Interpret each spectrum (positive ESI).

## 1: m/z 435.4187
top, over 60%: m/z 95.0856 [C7H11+]	109.1012 [C8H13+]	123.1168 [C9H15+]	137.1323 [C10H17+]
high, 25 to 60%: m/z 97.1012 [C7H13+]	111.1169 [C8H15+]	113.0597 [C6H9O2+]	151.1481 [C11H19+]	165.1636 [C12H21+]	183.1378 [C11H19O2+]
mid, 5 to 25%: m/z 121.1011 [C9H13+]	123.0805 [C8H11O+]	137.0960 [C9H13O+]	141.0909 [C8H13O2+]	151.1117 [C10H15O+]	165.1274 [C11H17O+]	179.1430 [C12H19O+]	179.1794 [C13H23+]	207.1742 [C14H23O+]	249.2211 [C17H29O+]	379.1094	417.4095 [C29H53O+ (loss of H2O)]
Result: Ion formula C29H55O2+; adduct and structure open. (p = 0.93). Observed at 53.0 min.

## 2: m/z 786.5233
top, over 60%: m/z 184.0732 [C5H15NO4P+]
mid, 5 to 25%: m/z 93.0700 [C7H9+]	95.0856 [C7H11+]	97.1012 [C7H13+]	109.1012 [C8H13+]	121.1012 [C9H13+]	123.1169 [C9H15+]	135.1168 [C10H15+]	339.2898 [C21H39O3+]	601.5184 [C39H69O4+]
low, up to 5%: m/z 107.0853 [C8H11+]	137.1326	149.1325 [C11H17+]	265.2523 [C18H33O+]	352.2845
Result: C42H77NO10P+; most likely C42H76NO10P as [M+H]+. No structure assigned. Class: Glycerophospholipids. (p = 0.95). Observed at 48.4 min.

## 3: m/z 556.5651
top, over 60%: m/z 556.5669 [C35H74NO3+ precursor]
high, 25 to 60%: m/z 268.3001 [C18H38N+]
mid, 5 to 25%: m/z 256.2635 [C16H34NO+]	271.2870	284.2951 [C18H38NO+]	296.3312 [C20H42N+]	380.4252 [C26H54N+]	426.4307 [C27H56NO2+]	436.4880 [C30H62N+]	440.4464 [C28H58NO2+]	454.4622 [C29H60NO2+]	468.4780 [C30H62NO2+ (loss of C5H12O)]	478.5352 [C33H68N+ (loss of C2H6O3)]	482.4929 [C31H64NO2+ (loss of C4H10O)]	496.5091 [C32H66NO2+ (loss of C3H8O)]	510.5249 [C33H68NO2+ (loss of C2H6O)]	538.5563 [C35H72NO2+ (loss of H2O)]
low, up to 5%: m/z 242.2475 [C15H32NO+]	270.2792 [C17H36NO+]	394.4408 [C27H56N+]	408.4564 [C28H58N+]	422.4716 [C29H60N+]
Result: C35H74NO3+; most likely C35H73NO3 as [M+H]+. No structure assigned. (p = 0.83). Observed at 54.4 min.

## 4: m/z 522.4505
top, over 60%: m/z 153.0910 [C9H13O2+]	209.1535 [C13H21O2+]	326.3051 [C20H40NO2+]
high, 25 to 60%: m/z 270.3156 [C18H40N+]	448.3782 [C28H50NO3+ (loss of C4H10O)]	522.4524 [C32H60NO4+ precursor]
mid, 5 to 25%: m/z 104.1071 [C5H14NO+]	109.1013 [C8H13+]	123.0805 [C8H11O+]	125.0960 [C8H13O+]	141.0910 [C8H13O2+]	151.1481 [C11H19+]	179.1430 [C12H19O+]	184.0733 [C9H12O4+•]	197.1534 [C12H21O2+]	284.2950 [C18H38NO+]	296.2948 [C19H38NO+]	392.3158 [C24H42NO3+]	504.4380 [C32H58NO3+ (loss of H2O)]
low, up to 5%: m/z 95.0856 [C7H11+]	169.0857 [C9H13O3+]	195.1380 [C12H19O2+]
Result: C32H60NO4+; most likely C32H59NO4 as [M+H]+. No structure assigned. (p = 0.84). Observed at 53.7 min.

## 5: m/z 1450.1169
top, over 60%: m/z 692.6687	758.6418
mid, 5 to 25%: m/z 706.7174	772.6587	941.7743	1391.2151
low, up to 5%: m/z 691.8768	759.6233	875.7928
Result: No annotation. Observed at 54.7 min.

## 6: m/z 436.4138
top, over 60%: m/z 111.0441 [C6H7O2+]	326.3780 [C22H48N+]
mid, 5 to 25%: m/z 436.4147 [C28H54NO2+ precursor]
Result: C28H54NO2+; most likely C28H53NO2 as [M+H]+. No structure assigned. (p = 0.97). Observed at 54.8 min.
Ranked candidates for C28H53NO2 [M+H]+: CCCCCCCCCCCCCCCCCCCCCCNCc1ccc(CO)o1 (in silico): 0.23; other: 0.77

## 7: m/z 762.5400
top, over 60%: m/z 184.0732 [C5H15NO4P+]
high, 25 to 60%: m/z 185.0769	186.0776
mid, 5 to 25%: m/z 187.0811
Result: ether phosphatidylcholine; PC O-36:7; C44H76NO7P; [M+H]+. Sum composition; the individual chains are not resolved. Observed at 53.6 min.

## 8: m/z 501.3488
top, over 60%: m/z 389.2240 [C23H34O3P+]
high, 25 to 60%: m/z 445.2866 [C27H42O3P+ (loss of C4H8)]
mid, 5 to 25%: m/z 333.1611 [C19H26O3P+]	384.4197	501.3481 [C31H50O3P+ precursor]
Result: C31H50O3P+; most likely C31H49O3P as [M+H]+. No structure assigned. Class: Benzene and substituted derivatives. (p = 0.97). Observed at 46.0 min.

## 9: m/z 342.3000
top, over 60%: m/z 342.3023 [C20H40NO3+ precursor]
mid, 5 to 25%: m/z 90.0188 [C2H4NO3+]	286.1648	296.2946 [C19H38NO+ (loss of CH2O2)]
low, up to 5%: m/z 97.1012 [C7H13+]	99.1171 [C7H15+]	111.1171 [C8H15+]	113.1324 [C8H17+]	127.1483 [C9H19+]	141.1641 [C10H21+]	184.1705 [C11H22NO+]	198.1848 [C12H24NO+]	212.1998 [C13H26NO+]	226.2162 [C14H28NO+]	240.2322 [C15H30NO+]	285.1617	296.3307	298.3113 [C19H40NO+ (loss of CO2)]	300.2903 [C18H38NO2+ (loss of C2H2O)]	314.3053 [C19H40NO2+ (loss of CO)]	324.3630
Result: C20H40NO3+; most likely C20H39NO3 as [M+H]+. No structure assigned. Class: Carboxylic acids and derivatives. (p = 0.92). Observed at 45.5 min.

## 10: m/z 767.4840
top, over 60%: m/z 120.9661	309.2423 [C19H33O3+]	339.2895 [C21H39O3+]	429.2010
high, 25 to 60%: m/z 331.2243	459.2479
mid, 5 to 25%: m/z 195.0029 [C3H9NaO6P+]	361.2713	431.2169	457.2326
low, up to 5%: m/z 95.0855 [C7H11+]	109.1013	135.1170	176.9923	184.0731	311.2582 [C19H35O3+]	337.2738	411.1906	441.2378	626.5213
Result: C40H73NaO10P+; most likely C40H73O10P as [M+Na]+. No structure assigned. Class: Glycerophospholipids. (p = 0.93). Observed at 42.1 min.

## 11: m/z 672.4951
top, over 60%: m/z 309.2422 [C19H33O3+]
mid, 5 to 25%: m/z 95.0855 [C7H11+]	109.1012 [C8H13+]	266.2843 [C18H36N+]	364.2608
low, up to 5%: m/z 119.0854	133.1012 [C10H13+]	147.1168	217.1949	283.2267
Result: Ion formula C37H71NO7P+; adduct and structure open. (p = 0.99). Observed at 54.4 min.

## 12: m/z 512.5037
top, over 60%: m/z 512.5036 [C32H66NO3+ precursor]
mid, 5 to 25%: m/z 256.2269 [C15H30NO2+]	296.3310 [C20H42N+]	494.4935 [C32H64NO2+ (loss of H2O)]
low, up to 5%: m/z 140.1433 [C9H18N+]	224.2006 [C14H26NO+]	242.2109	260.2222	268.2998 [C18H38N+]	282.3160	284.2583	300.3261 [C19H42NO+]	324.3613 [C22H46N+]	450.5030
Result: C32H66NO3+; most likely C32H65NO3 as [M+H]+. No structure assigned. Class: Fatty Acyls. (p = 0.87). Observed at 40.1 min.

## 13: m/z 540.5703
top, over 60%: m/z 540.5717 [C35H74NO2+ precursor]
mid, 5 to 25%: m/z 268.3000 [C18H38N+]	296.3311 [C20H42N+]	312.3262 [C20H42NO+]	522.5605 [C35H72NO+ (loss of H2O)]
low, up to 5%: m/z 269.3039	272.2951 [C17H38NO+]	280.2986	282.2794 [C18H36NO+]	284.2947 [C18H38NO+]	297.3348	298.3106 [C19H40NO+]	310.3107	311.3137	368.3886	504.5504 [C35H70N+ (loss of 2 H2O)]	521.5480
Result: C35H74NO2+; most likely C35H73NO2 as [M+H]+. No structure assigned. (p = 0.83). Observed at 54.2 min.

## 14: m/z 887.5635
top, over 60%: m/z 627.5342 [C41H71O4+]
mid, 5 to 25%: m/z 184.0728	227.2002 [C14H27O2+]	289.2505 [C20H33O+]	345.2792 [C23H37O2+]	552.6001	555.9008	571.5088 [C38H67O3+]	634.0303	732.7159
low, up to 5%: m/z 167.8323	167.8370	336.7590
Result: C47H84O13P+; most likely C47H83O13P as [M+H]+. No structure assigned. Class: Glycerophospholipids. (p = 0.94). Observed at 49.5 min.

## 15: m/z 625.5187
top, over 60%: m/z 93.0699 [C7H9+]	95.0855 [C7H11+]	625.5167 [C41H69O4+ precursor]
high, 25 to 60%: m/z 107.0856 [C8H11+]	109.1012 [C8H13+]	121.1012 [C9H13+]	135.1168 [C10H15+]
mid, 5 to 25%: m/z 91.0542 [C7H7+]	97.0648 [C6H9O+]	97.1013 [C7H13+]	105.0699 [C8H9+]	111.1166 [C8H15+]	119.0856 [C9H11+]	123.1167 [C9H15+]	131.0855 [C10H11+]	133.1011 [C10H13+]	149.1323 [C11H17+]	163.1477 [C12H19+]	177.1638 [C13H21+]	247.2423 [C18H31+]	265.2525 [C18H33O+]	339.2897 [C21H39O3+]
Result: Ion formula C41H69O4+; adduct and structure open. Class: Glycerolipids. (p = 0.98). Observed at 48.4 min.

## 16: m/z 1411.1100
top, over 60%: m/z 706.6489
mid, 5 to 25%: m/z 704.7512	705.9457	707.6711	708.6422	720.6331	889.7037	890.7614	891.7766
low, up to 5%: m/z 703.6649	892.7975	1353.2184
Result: No annotation. Observed at 51.8 min.

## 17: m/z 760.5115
top, over 60%: m/z 575.5027 [C37H67O4+]
high, 25 to 60%: m/z 184.0732
mid, 5 to 25%: m/z 95.0856 [C7H11+]	97.1012 [C7H13+]	109.1011 [C8H13+]	121.1010 [C9H13+]	135.1166 [C10H15+]	265.2526 [C18H33O+]	339.2894 [C21H39O3+]	619.5292 [C39H71O5+]
low, up to 5%: m/z 123.1170 [C9H15+]	219.2105	237.2211 [C16H29O+]	311.2581	313.2735	324.2531
Result: phosphatidylserine; PS 34:2; C40H74NO10P; [M+H]+. Observed at 48.7 min.

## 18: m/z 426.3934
top, over 60%: m/z 284.3312 [C19H42N+]
high, 25 to 60%: m/z 125.0596 [C7H9O2+]	408.3833 [C26H50NO2+ (loss of H2O)]
mid, 5 to 25%: m/z 97.0648 [C6H9O+]	127.1116 [C8H15O+]	366.3727 [C24H48NO+ (loss of C2H4O2)]	368.3517 [C23H46NO2+ (loss of C3H6O)]
low, up to 5%: m/z 142.0863	310.3104 [C20H40NO+]
Result: C26H52NO3+; most likely C26H51NO3 as [M+H]+. No structure assigned. (p = 0.94). Observed at 40.1 min.

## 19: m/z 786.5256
top, over 60%: m/z 601.5184 [C39H69O4+]
high, 25 to 60%: m/z 184.0731
mid, 5 to 25%: m/z 95.0855 [C7H11+]	109.1011 [C8H13+]	121.1011 [C9H13+]	135.1169 [C10H15+]	265.2524 [C18H33O+]	339.2892 [C21H39O3+]	350.2685 [C21H36NO3+]	603.4957 [C38H67O5+]
low, up to 5%: m/z 97.1013	123.1169 [C9H15+]	263.2364	337.2730 [C21H37O3+]
Result: [M+H]+ of PS 36:3, C42H76NO10P (rule-based lipid annotation). Observed at 49.4 min.

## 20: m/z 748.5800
top, over 60%: m/z 184.0750 [C12H10NO+]
high, 25 to 60%: m/z 185.0845 [C12H11NO+•]
mid, 5 to 25%: m/z 186.1227	390.3946
low, up to 5%: m/z 624.6287 [C40H82NO3+]	730.5239
Result: Level 3: PC 33:0 | C41H82NO8P | [M+H]+. Observed at 54.4 min.

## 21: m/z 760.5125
top, over 60%: m/z 184.0733	575.5031 [C37H67O4+]
mid, 5 to 25%: m/z 95.0856 [C7H11+]	109.1011 [C8H13+]	121.1012 [C9H13+]	123.1168 [C9H15+]	135.1170 [C10H15+]	149.1327 [C11H17+]	237.2211 [C16H29O+]	265.2525 [C18H33O+]	311.2572 [C19H35O3+]	324.2528 [C19H34NO3+]	339.2899 [C21H39O3+]
low, up to 5%: m/z 97.1012 [C7H13+]	111.1171	137.1323	219.2114
Result: phosphatidylserine; PS 34:2; C40H74NO10P; [M+H]+. Observed at 46.7 min.

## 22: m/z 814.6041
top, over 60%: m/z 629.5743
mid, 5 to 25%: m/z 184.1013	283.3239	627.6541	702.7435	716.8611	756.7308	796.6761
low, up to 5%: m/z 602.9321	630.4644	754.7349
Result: Not annotated. Observed at 51.6 min.

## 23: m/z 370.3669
top, over 60%: m/z 352.3572 [C23H46NO+ (loss of H2O)]
high, 25 to 60%: m/z 370.3673 [C23H48NO2+ precursor]
low, up to 5%: m/z 340.3570
Result: C23H48NO2+; most likely C23H47NO2 as [M+H]+. No structure assigned. (p = 0.91). Observed at 37.7 min.

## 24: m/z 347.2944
top, over 60%: m/z 135.0803 [C9H11O+]	347.2940 [C23H39O2+ precursor]
high, 25 to 60%: m/z 149.0960 [C10H13O+]	151.0753 [C9H11O2+]	175.1116 [C12H15O+]	203.1428 [C14H19O+]
mid, 5 to 25%: m/z 95.0856 [C7H11+]	97.1012 [C7H13+]	107.0492 [C7H7O+]	109.1012 [C8H13+]	111.1169 [C8H15+]	121.0648 [C8H9O+]	123.1167 [C9H15+]	133.0647 [C9H9O+]	147.0804 [C10H11O+]	161.0960 [C11H13O+]	163.1118 [C11H15O+]	165.0910 [C10H13O2+]	179.1066 [C11H15O2+]	189.1272 [C13H17O+]	235.1667
low, up to 5%: m/z 217.1585
Result: Ion formula C23H39O2+; adduct and structure open. (p = 0.93). Observed at 36.6 min.

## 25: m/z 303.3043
top, over 60%: m/z 135.1170 [C10H15+]	303.3049 [C22H39+ precursor]
high, 25 to 60%: m/z 95.0857 [C7H11+]	121.1013 [C9H13+]	149.1326 [C11H17+]
mid, 5 to 25%: m/z 93.0701 [C7H9+]	97.1014 [C7H13+]	107.0857 [C8H11+]	109.1013 [C8H13+]	123.1169 [C9H15+]	137.1326 [C10H17+]	163.1483 [C12H19+]	177.1639 [C13H21+]	191.1795 [C14H23+]	205.1953 [C15H25+ (loss of C7H14)]	219.2108 [C16H27+ (loss of C6H12)]	233.2266 [C17H29+ (loss of C5H10)]	247.2422 [C18H31+ (loss of C4H8)]
low, up to 5%: m/z 111.1171 [C8H15+]	151.1482 [C11H19+]	221.2263 [C16H29+ (loss of C6H10)]	261.2579 [C19H33+ (loss of C3H6)]
Result: Ion formula C22H39+; adduct and structure open. (p = 1.00). Observed at 39.5 min.
Ranked candidates for C22H38 [M+H]+: CCC=CCC=CCC=CCC=CCCCCCCCCC (in silico): 0.11; other: 0.89

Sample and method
Organism or sample type: Homo sapiens
Mass spectrometer: LTQ Orbitrap Velos
Time: 0 h
Treatment: mock infection
Method: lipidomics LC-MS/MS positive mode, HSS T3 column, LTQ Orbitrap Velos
Material: primary human airway epithelial cells
Study: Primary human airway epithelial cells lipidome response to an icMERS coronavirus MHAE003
